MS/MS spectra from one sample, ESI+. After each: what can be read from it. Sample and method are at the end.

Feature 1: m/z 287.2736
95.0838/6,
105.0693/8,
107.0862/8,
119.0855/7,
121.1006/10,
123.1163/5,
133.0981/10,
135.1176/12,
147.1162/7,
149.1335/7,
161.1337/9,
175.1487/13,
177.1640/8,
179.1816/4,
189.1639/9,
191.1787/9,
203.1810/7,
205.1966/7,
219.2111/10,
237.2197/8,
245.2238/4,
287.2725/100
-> Ion formula C21H35+; adduct and structure open. Another ion of the same compound would help confirm this. Retention 500 s.

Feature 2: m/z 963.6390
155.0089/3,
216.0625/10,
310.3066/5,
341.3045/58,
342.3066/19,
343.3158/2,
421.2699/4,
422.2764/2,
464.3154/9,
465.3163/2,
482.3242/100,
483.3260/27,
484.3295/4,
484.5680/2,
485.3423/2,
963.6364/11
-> Ion formula C46H97N2O14P2+; adduct and structure open. Likely class: Glycerophospholipids. Retention 470 s.

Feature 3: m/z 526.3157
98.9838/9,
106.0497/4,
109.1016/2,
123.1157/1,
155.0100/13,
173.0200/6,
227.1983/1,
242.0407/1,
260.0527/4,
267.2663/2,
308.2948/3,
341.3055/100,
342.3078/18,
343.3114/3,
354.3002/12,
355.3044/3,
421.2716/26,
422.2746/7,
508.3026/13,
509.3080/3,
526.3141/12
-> Ion formula C24H49NO9P+; adduct and structure open. Likely class: Glycerophospholipids. Retention 461 s.

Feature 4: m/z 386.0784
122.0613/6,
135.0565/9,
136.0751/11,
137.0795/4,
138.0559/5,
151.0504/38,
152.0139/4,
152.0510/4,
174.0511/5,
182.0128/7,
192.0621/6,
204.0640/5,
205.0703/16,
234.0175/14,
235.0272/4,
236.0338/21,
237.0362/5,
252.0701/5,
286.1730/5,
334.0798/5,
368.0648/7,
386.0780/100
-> C16H15F3N3O3S+; most likely C16H14F3N3O3S as [M+H]+. No structure assigned. Likely class: Benzimidazoles. Retention 221 s.
Ranked candidates for C16H14F3N3O3S [M+H]+: Cc1c(OCC(F)(F)F)ccnc1CS(=O)c1nc2ccc(O)cc2[nH]1 (0.15); Cc1c(OCC(F)(F)F)ccnc1CSc1nc2c(O)cc(O)cc2[nH]1 (in silico) (0.08); none of these (0.77)

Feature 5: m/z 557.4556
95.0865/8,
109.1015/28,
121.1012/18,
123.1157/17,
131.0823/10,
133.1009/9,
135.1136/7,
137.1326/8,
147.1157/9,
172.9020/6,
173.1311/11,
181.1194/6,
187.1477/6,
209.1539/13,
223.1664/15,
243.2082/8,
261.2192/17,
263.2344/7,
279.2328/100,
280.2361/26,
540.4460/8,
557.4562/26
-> Ion formula C36H61O4+; adduct and structure open. Likely class: Fatty Acyls. Retention 533 s.

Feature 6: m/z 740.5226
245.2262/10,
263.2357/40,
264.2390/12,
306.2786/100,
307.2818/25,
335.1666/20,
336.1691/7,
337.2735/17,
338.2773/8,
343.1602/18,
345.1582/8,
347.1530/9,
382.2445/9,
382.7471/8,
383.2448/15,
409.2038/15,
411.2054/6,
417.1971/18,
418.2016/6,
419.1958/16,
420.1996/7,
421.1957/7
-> Ion formula C41H75NO8P+; adduct and structure open. Likely class: Glycerophospholipids. Retention 525 s.

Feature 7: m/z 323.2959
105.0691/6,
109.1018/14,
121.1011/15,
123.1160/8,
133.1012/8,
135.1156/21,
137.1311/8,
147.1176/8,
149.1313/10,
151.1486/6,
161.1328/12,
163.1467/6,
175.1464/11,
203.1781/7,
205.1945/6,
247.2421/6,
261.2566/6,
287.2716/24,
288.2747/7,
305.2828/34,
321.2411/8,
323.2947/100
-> Ion formula C21H39O2+; adduct and structure open. Another ion of the same compound would help confirm this. Retention 499 s.

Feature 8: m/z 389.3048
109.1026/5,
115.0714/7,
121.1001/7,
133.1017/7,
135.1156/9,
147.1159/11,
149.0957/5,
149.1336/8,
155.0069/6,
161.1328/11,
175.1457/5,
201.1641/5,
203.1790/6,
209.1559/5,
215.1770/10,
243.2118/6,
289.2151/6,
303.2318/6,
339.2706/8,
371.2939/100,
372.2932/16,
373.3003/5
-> Ion formula C25H41O3+; adduct and structure open. Likely class: Steroids and steroid derivatives. Retention 453 s.

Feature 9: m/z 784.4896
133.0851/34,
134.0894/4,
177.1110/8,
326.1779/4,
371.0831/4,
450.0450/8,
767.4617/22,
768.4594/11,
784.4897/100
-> Ion formula C34H74NO18+; adduct and structure open. Likely class: Organooxygen compounds. Retention 232 s.

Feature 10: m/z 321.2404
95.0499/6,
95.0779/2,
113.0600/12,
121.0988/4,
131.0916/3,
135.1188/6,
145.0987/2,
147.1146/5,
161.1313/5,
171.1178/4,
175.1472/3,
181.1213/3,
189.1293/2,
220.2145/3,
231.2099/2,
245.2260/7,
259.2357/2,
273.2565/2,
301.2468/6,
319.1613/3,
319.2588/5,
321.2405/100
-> Ion formula C18H34NaO3+; adduct and structure open. Another ion of the same compound would help confirm this. Retention 495 s.

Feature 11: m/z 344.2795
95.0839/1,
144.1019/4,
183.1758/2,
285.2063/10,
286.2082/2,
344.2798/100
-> Ion formula C19H38NO4+; adduct and structure open. Likely class: Fatty Acyls. Retention 331 s.

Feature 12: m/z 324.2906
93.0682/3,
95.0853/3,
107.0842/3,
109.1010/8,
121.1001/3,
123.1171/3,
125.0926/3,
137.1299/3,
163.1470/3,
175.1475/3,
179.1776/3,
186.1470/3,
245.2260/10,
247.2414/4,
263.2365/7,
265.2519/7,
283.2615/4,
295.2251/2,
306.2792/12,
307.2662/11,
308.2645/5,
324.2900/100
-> Ion formula C20H38NO2+; adduct and structure open. Retention 484 s.

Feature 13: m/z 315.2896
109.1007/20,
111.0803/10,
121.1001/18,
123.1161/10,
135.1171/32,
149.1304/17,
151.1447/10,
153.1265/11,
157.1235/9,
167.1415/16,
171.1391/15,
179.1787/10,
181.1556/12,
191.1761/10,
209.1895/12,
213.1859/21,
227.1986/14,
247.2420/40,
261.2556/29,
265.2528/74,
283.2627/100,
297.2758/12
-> C19H39O3+; most likely C19H38O3 as [M+H]+. No structure assigned. Likely class: Fatty Acyls. Retention 486 s.

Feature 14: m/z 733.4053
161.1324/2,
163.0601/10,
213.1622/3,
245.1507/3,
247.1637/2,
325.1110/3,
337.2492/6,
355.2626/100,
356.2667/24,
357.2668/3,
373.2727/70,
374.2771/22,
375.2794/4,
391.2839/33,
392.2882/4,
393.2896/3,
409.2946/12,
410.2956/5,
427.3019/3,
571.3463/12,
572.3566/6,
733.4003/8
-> C36H61O15+; most likely C36H60O15 as [M+H]+. No structure assigned. Likely class: Steroids and steroid derivatives. Retention 282 s.
Ranked candidates for C36H60O15 [M+H]+: CC(CCC(=O)O)C1CCC2C3C(O)CC4CC(OC5OC(CO)C(OC6OC(CO)C(O)C(O)C6O)C(O)C5O)CCC4(C)C3CC(O)C12C (in silico) (0.16); CC(CCC(=O)O)C1CCC2C3C(OC4OC(CO)C(O)C(O)C4O)CC4CC(O)CCC4(C)C3CC(OC3OC(CO)C(O)C(O)C3O)C12C (0.07); CC(CCC(=O)O)C1CCC2C3C(O)CC4CC(OC5OC(CO)C(O)C(OC6OC(CO)C(O)C(O)C6O)C5O)CCC4(C)C3CC(O)C12C (in silico) (0.05); none of these (0.72)

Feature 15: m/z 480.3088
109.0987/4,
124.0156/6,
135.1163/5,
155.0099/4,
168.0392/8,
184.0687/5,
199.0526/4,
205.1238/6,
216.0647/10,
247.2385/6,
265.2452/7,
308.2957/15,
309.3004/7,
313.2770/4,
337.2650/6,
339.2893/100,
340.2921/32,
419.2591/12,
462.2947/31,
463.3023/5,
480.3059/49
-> Ion formula C23H47NO7P+; adduct and structure open. Likely class: Glycerophospholipids. Retention 424 s.

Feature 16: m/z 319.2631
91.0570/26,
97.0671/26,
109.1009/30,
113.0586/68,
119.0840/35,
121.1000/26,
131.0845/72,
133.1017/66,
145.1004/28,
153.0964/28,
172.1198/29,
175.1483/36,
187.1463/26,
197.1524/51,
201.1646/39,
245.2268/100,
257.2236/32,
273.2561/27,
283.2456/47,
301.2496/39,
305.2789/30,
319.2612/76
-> Ion formula C21H35O2+; adduct and structure open. Retention 499 s.
Ranked candidates for C21H34O2 [M+H]+: 3alpha-hydroxy-5alpha-pregnan-20-one, CC(=O)C1CCC2C3CCC4CC(O)CCC4(C)C3CCC12C (0.30); 5alpha-pregnan-20beta-ol-3-one, CC(O)C1CCC2C3CCC4CC(=O)CCC4(C)C3CCC12C (0.07); none of these (0.63)

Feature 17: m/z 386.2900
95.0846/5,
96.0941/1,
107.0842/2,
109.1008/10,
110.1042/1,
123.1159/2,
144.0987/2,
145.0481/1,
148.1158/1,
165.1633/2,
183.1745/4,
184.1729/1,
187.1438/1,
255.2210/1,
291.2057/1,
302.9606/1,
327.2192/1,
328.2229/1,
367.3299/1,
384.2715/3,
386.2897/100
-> Ion formula C21H40NO5+; adduct and structure open. Retention 318 s.

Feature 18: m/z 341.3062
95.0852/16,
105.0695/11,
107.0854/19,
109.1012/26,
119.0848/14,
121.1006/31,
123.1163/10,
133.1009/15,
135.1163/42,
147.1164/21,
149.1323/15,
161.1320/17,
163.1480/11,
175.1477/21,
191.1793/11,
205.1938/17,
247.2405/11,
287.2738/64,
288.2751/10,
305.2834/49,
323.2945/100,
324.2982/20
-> Ion formula C21H41O3+; adduct and structure open. Retention 500 s.

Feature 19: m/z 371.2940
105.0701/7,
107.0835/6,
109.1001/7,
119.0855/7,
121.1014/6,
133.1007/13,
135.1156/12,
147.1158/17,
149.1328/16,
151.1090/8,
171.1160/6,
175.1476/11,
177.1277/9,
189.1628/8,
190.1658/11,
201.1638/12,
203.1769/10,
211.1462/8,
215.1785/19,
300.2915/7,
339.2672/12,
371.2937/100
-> Ion formula C25H39O2+; adduct and structure open. Retention 453 s.

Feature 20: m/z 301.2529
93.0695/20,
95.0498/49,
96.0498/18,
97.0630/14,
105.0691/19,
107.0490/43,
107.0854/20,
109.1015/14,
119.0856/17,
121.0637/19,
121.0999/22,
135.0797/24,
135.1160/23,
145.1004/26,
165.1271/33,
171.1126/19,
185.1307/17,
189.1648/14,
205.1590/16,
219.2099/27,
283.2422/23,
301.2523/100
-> Ion formula C21H33O+; adduct and structure open. Retention 548 s.

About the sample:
Organism or sample type: Homo sapiens
Acquired on: maXis
Study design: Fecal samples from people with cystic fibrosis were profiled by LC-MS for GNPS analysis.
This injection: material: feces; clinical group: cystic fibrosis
Data set: CF Fecal study
MassIVE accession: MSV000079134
